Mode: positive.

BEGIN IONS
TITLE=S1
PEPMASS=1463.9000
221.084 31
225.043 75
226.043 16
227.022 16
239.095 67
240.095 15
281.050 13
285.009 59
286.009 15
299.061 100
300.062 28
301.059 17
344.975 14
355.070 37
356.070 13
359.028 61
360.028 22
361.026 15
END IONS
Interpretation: Unassigned. tR 66.5 min.

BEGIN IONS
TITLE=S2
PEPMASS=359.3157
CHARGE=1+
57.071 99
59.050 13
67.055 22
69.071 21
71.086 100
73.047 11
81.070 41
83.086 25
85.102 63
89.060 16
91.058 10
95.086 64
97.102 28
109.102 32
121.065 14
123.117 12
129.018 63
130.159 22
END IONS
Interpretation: [M+H]+ of MG 18:0, C21H42O4; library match, given at the level the spectrum supports. tR 66.8 min.
Assigned peaks: 123.117 C9H15+; 109.102 C8H13+; 97.102 C7H13+; 95.086 C7H11+; 85.102 C6H13+; 83.086 C6H11+; 81.070 C6H9+; 71.086 C5H11+; 69.071 C5H9+; 67.055 C5H7+; 57.071 C4H9+

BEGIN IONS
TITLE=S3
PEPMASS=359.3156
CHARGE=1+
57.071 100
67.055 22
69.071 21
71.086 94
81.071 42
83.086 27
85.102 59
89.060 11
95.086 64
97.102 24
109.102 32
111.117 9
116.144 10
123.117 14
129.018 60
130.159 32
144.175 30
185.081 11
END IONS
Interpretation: MG 18:0, C21H42O4, [M+H]+ (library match). tR 67.2 min.
Assigned peaks: 123.117 C9H15+; 111.117 C8H15+; 109.102 C8H13+; 97.102 C7H13+; 95.086 C7H11+; 85.102 C6H13+; 83.086 C6H11+; 81.071 C6H9+; 71.086 C5H11+; 69.071 C5H9+; 67.055 C5H7+; 57.071 C4H9+

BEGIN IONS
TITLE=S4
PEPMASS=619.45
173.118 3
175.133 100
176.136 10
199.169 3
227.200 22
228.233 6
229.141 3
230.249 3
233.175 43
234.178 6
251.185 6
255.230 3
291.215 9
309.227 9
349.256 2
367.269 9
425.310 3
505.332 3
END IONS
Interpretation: Not annotated. tR 67.3 min.

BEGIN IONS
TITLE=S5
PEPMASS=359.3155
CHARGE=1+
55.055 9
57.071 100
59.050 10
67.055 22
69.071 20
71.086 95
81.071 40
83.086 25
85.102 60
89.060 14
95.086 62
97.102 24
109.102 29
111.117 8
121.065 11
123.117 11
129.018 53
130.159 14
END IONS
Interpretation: [M+H]+ of MG 18:0, C21H42O4; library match, given at the level the spectrum supports. The spectrum gives chain length, not branching or attachment site. tR 67.5 min.
Assigned peaks: 123.117 C9H15+; 111.117 C8H15+; 109.102 C8H13+; 97.102 C7H13+; 95.086 C7H11+; 85.102 C6H13+; 83.086 C6H11+; 81.071 C6H9+; 71.086 C5H11+; 69.071 C5H9+; 67.055 C5H7+; 57.071 C4H9+; 55.055 C4H7+

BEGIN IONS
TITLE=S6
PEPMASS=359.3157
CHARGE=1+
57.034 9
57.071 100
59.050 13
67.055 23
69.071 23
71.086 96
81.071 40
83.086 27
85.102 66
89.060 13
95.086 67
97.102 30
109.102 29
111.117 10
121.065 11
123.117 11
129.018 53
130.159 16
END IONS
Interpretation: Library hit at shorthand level: MG 18:0 | C21H42O4 | [M+H]+. tR 67.7 min.
Assigned peaks: 123.117 C9H15+; 111.117 C8H15+; 109.102 C8H13+; 97.102 C7H13+; 95.086 C7H11+; 85.102 C6H13+; 83.086 C6H11+; 81.071 C6H9+; 71.086 C5H11+; 69.071 C5H9+; 67.055 C5H7+; 57.071 C4H9+; 57.034 C3H5O+

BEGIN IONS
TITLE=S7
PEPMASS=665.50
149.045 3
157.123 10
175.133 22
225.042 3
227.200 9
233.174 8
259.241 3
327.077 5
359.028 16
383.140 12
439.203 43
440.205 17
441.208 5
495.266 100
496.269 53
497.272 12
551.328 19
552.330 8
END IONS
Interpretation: Unassigned. tR 67.8 min.

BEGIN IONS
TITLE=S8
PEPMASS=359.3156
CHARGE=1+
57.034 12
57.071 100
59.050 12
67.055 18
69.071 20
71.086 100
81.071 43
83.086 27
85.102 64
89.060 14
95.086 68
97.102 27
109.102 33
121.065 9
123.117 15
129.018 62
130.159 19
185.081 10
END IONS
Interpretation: Lipid MG 18:0 (C21H42O4, [M+H]+), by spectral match. tR 67.9 min.
Assigned peaks: 123.117 C9H15+; 109.102 C8H13+; 97.102 C7H13+; 95.086 C7H11+; 85.102 C6H13+; 83.086 C6H11+; 81.071 C6H9+; 71.086 C5H11+; 69.071 C5H9+; 67.055 C5H7+; 57.071 C4H9+; 57.034 C3H5O+

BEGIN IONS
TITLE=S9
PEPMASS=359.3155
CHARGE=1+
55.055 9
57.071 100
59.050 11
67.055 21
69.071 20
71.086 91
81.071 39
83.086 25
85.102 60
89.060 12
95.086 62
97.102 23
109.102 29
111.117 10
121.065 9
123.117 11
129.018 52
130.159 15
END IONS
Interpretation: MG 18:0, C21H42O4, [M+H]+ (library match). tR 68.1 min.
Assigned peaks: 123.117 C9H15+; 111.117 C8H15+; 109.102 C8H13+; 97.102 C7H13+; 95.086 C7H11+; 85.102 C6H13+; 83.086 C6H11+; 81.071 C6H9+; 71.086 C5H11+; 69.071 C5H9+; 67.055 C5H7+; 57.071 C4H9+; 55.055 C4H7+

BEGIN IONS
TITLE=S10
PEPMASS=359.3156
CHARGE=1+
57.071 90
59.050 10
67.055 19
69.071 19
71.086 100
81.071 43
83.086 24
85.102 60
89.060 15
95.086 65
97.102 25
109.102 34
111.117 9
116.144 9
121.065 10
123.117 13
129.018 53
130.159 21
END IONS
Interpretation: MG 18:0, C21H42O4, [M+H]+ (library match). tR 68.3 min.
Assigned peaks: 123.117 C9H15+; 111.117 C8H15+; 109.102 C8H13+; 97.102 C7H13+; 95.086 C7H11+; 85.102 C6H13+; 83.086 C6H11+; 81.071 C6H9+; 71.086 C5H11+; 69.071 C5H9+; 67.055 C5H7+; 57.071 C4H9+

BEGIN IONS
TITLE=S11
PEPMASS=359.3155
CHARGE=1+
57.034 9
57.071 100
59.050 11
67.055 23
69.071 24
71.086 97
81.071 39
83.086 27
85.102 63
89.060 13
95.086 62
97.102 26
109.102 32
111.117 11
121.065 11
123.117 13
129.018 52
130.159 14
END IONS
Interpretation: C21H42O4, seen as [M+H]+: MG 18:0. tR 68.5 min.
Assigned peaks: 123.117 C9H15+; 111.117 C8H15+; 109.102 C8H13+; 97.102 C7H13+; 95.086 C7H11+; 85.102 C6H13+; 83.086 C6H11+; 81.071 C6H9+; 71.086 C5H11+; 69.071 C5H9+; 67.055 C5H7+; 57.071 C4H9+; 57.034 C3H5O+

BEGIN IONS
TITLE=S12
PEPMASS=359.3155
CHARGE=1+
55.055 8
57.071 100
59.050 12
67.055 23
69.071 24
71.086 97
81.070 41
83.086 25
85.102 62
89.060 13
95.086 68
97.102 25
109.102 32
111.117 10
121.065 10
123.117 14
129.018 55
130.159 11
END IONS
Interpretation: MG 18:0, C21H42O4, [M+H]+ (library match). tR 68.7 min.
Assigned peaks: 123.117 C9H15+; 111.117 C8H15+; 109.102 C8H13+; 97.102 C7H13+; 95.086 C7H11+; 85.102 C6H13+; 83.086 C6H11+; 81.070 C6H9+; 71.086 C5H11+; 69.071 C5H9+; 67.055 C5H7+; 57.071 C4H9+; 55.055 C4H7+

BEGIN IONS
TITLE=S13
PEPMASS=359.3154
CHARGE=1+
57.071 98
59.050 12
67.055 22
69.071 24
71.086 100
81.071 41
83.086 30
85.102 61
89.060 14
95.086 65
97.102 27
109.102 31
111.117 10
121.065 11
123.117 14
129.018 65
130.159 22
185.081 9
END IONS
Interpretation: [M+H]+ of MG 18:0, C21H42O4; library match, given at the level the spectrum supports. tR 68.9 min.
Assigned peaks: 123.117 C9H15+; 111.117 C8H15+; 109.102 C8H13+; 97.102 C7H13+; 95.086 C7H11+; 85.102 C6H13+; 83.086 C6H11+; 81.071 C6H9+; 71.086 C5H11+; 69.071 C5H9+; 67.055 C5H7+; 57.071 C4H9+

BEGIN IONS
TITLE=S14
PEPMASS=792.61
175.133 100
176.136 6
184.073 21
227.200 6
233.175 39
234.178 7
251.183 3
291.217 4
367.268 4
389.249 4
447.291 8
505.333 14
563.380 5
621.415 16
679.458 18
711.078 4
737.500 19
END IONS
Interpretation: Unassigned. tR 69.0 min.

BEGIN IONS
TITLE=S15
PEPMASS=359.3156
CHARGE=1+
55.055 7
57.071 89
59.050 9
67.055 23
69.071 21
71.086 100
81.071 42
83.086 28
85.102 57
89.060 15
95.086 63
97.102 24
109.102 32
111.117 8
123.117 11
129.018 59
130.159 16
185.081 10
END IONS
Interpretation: [M+H]+ of MG 18:0, C21H42O4; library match, given at the level the spectrum supports. tR 69.1 min.
Assigned peaks: 123.117 C9H15+; 111.117 C8H15+; 109.102 C8H13+; 97.102 C7H13+; 95.086 C7H11+; 85.102 C6H13+; 83.086 C6H11+; 81.071 C6H9+; 71.086 C5H11+; 69.071 C5H9+; 67.055 C5H7+; 57.071 C4H9+; 55.055 C4H7+

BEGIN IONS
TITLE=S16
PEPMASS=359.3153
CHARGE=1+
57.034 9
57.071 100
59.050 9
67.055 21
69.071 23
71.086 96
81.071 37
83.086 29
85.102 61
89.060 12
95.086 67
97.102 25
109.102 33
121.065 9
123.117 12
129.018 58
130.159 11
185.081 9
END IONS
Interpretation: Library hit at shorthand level: MG 18:0 | C21H42O4 | [M+H]+. Branching and the place of the chain on the backbone are not determined. tR 69.3 min.
Assigned peaks: 123.117 C9H15+; 109.102 C8H13+; 97.102 C7H13+; 95.086 C7H11+; 85.102 C6H13+; 83.086 C6H11+; 81.071 C6H9+; 71.086 C5H11+; 69.071 C5H9+; 67.055 C5H7+; 57.071 C4H9+; 57.034 C3H5O+

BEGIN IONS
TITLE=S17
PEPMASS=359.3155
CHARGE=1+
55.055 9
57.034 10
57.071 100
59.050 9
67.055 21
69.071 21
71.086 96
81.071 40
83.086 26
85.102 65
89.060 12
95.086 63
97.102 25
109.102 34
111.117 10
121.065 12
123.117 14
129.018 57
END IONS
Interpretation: MG 18:0, C21H42O4, [M+H]+ (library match). tR 69.5 min.
Assigned peaks: 123.117 C9H15+; 111.117 C8H15+; 109.102 C8H13+; 97.102 C7H13+; 95.086 C7H11+; 85.102 C6H13+; 83.086 C6H11+; 81.071 C6H9+; 71.086 C5H11+; 69.071 C5H9+; 67.055 C5H7+; 57.071 C4H9+; 57.034 C3H5O+; 55.055 C4H7+

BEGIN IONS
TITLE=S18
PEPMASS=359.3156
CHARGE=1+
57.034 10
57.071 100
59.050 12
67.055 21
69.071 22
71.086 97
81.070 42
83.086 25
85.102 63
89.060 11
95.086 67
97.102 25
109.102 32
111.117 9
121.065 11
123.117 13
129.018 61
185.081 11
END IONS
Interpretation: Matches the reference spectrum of MG 18:0: C21H42O4, ion [M+H]+. tR 69.6 min.
Assigned peaks: 123.117 C9H15+; 111.117 C8H15+; 109.102 C8H13+; 97.102 C7H13+; 95.086 C7H11+; 85.102 C6H13+; 83.086 C6H11+; 81.070 C6H9+; 71.086 C5H11+; 69.071 C5H9+; 67.055 C5H7+; 57.071 C4H9+; 57.034 C3H5O+

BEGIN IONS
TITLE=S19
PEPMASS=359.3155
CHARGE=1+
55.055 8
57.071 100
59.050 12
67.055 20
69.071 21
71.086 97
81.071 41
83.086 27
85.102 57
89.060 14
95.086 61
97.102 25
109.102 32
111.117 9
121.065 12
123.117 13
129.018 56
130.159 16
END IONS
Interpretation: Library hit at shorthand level: MG 18:0 | C21H42O4 | [M+H]+. tR 69.9 min.
Assigned peaks: 123.117 C9H15+; 111.117 C8H15+; 109.102 C8H13+; 97.102 C7H13+; 95.086 C7H11+; 85.102 C6H13+; 83.086 C6H11+; 81.071 C6H9+; 71.086 C5H11+; 69.071 C5H9+; 67.055 C5H7+; 57.071 C4H9+; 55.055 C4H7+

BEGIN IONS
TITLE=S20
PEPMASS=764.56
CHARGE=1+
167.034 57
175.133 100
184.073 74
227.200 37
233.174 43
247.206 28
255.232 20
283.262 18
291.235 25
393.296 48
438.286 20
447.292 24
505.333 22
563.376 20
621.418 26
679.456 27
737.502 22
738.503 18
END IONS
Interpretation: ether phosphatidylcholine; PC O-36:6; C44H78NO7P; [M+H]+. tR 70.0 min.
Assigned peaks: 621.418 C35H60NO6P+•; 563.376 C32H54NO5P+•; 505.333 C26H50O7P+; 447.292 C26H42NO3P+•; 184.073 C9H12O4+•; 167.034 C8H7O4+

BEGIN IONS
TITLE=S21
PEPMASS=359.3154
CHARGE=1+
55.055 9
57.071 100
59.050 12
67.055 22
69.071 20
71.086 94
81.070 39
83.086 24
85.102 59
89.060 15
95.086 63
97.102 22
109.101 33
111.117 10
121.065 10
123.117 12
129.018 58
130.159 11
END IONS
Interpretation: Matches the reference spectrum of MG 18:0: C21H42O4, ion [M+H]+. Branching and the place of the chain on the backbone are not determined. tR 70.1 min.
Assigned peaks: 123.117 C9H15+; 111.117 C8H15+; 109.101 C8H13+; 97.102 C7H13+; 95.086 C7H11+; 85.102 C6H13+; 83.086 C6H11+; 81.070 C6H9+; 71.086 C5H11+; 69.071 C5H9+; 67.055 C5H7+; 57.071 C4H9+; 55.055 C4H7+

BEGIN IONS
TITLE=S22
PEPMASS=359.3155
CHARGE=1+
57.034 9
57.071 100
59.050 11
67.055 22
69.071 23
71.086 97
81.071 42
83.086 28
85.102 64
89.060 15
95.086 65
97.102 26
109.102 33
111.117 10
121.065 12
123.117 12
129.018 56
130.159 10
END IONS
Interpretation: Lipid MG 18:0 (C21H42O4, [M+H]+), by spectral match. Branching and the place of the chain on the backbone are not determined. tR 70.3 min.
Assigned peaks: 123.117 C9H15+; 111.117 C8H15+; 109.102 C8H13+; 97.102 C7H13+; 95.086 C7H11+; 85.102 C6H13+; 83.086 C6H11+; 81.071 C6H9+; 71.086 C5H11+; 69.071 C5H9+; 67.055 C5H7+; 57.071 C4H9+; 57.034 C3H5O+

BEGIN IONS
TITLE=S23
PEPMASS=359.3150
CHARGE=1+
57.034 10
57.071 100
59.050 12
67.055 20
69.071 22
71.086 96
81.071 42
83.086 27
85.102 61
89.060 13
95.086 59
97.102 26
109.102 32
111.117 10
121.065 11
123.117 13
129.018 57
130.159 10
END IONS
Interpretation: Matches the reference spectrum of MG 18:0: C21H42O4, ion [M+H]+. tR 70.5 min.
Assigned peaks: 123.117 C9H15+; 111.117 C8H15+; 109.102 C8H13+; 97.102 C7H13+; 95.086 C7H11+; 85.102 C6H13+; 83.086 C6H11+; 81.071 C6H9+; 71.086 C5H11+; 69.071 C5H9+; 67.055 C5H7+; 57.071 C4H9+; 57.034 C3H5O+

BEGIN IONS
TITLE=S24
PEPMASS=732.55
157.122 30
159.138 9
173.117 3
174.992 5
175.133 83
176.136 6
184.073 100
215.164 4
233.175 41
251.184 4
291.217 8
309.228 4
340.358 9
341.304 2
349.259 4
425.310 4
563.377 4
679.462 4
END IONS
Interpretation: Not annotated. tR 70.6 min.

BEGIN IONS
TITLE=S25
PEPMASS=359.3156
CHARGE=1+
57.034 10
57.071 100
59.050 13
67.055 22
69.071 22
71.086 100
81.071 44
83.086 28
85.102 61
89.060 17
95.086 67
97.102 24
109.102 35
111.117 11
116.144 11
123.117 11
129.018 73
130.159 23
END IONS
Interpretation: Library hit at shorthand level: MG 18:0 | C21H42O4 | [M+H]+. tR 70.9 min.
Assigned peaks: 123.117 C9H15+; 111.117 C8H15+; 109.102 C8H13+; 97.102 C7H13+; 95.086 C7H11+; 85.102 C6H13+; 83.086 C6H11+; 81.071 C6H9+; 71.086 C5H11+; 69.071 C5H9+; 67.055 C5H7+; 57.071 C4H9+; 57.034 C3H5O+

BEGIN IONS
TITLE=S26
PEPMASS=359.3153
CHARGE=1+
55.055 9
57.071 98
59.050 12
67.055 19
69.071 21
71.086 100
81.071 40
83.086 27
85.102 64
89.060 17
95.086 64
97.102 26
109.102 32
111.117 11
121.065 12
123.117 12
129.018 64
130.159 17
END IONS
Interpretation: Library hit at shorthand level: MG 18:0 | C21H42O4 | [M+H]+. tR 71.5 min.
Assigned peaks: 123.117 C9H15+; 111.117 C8H15+; 109.102 C8H13+; 97.102 C7H13+; 95.086 C7H11+; 85.102 C6H13+; 83.086 C6H11+; 81.071 C6H9+; 71.086 C5H11+; 69.071 C5H9+; 67.055 C5H7+; 57.071 C4H9+; 55.055 C4H7+

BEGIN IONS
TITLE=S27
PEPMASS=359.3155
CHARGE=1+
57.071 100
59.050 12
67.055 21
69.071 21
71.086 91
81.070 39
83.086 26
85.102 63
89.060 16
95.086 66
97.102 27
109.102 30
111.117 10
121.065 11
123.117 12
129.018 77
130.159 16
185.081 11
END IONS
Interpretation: MG 18:0, C21H42O4, [M+H]+ (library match). tR 71.7 min.
Assigned peaks: 123.117 C9H15+; 111.117 C8H15+; 109.102 C8H13+; 97.102 C7H13+; 95.086 C7H11+; 85.102 C6H13+; 83.086 C6H11+; 81.070 C6H9+; 71.086 C5H11+; 69.071 C5H9+; 67.055 C5H7+; 57.071 C4H9+

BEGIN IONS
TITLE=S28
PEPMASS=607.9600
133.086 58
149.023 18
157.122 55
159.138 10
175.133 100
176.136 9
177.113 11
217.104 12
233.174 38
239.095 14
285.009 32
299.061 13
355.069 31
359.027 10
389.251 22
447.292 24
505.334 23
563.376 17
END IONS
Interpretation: No annotation. tR 71.8 min.

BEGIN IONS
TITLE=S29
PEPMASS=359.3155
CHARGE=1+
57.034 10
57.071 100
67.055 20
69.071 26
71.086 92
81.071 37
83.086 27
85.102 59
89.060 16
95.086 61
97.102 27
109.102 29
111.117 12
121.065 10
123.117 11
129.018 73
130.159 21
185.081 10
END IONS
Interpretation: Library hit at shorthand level: MG 18:0 | C21H42O4 | [M+H]+. tR 71.9 min.
Assigned peaks: 123.117 C9H15+; 111.117 C8H15+; 109.102 C8H13+; 97.102 C7H13+; 95.086 C7H11+; 85.102 C6H13+; 83.086 C6H11+; 81.071 C6H9+; 71.086 C5H11+; 69.071 C5H9+; 67.055 C5H7+; 57.071 C4H9+; 57.034 C3H5O+

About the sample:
Source: Theonella swinhoei
Mass spectrometer: Q Exactive
Material: whole sponge
Strain: yellow chemotype
Dataset: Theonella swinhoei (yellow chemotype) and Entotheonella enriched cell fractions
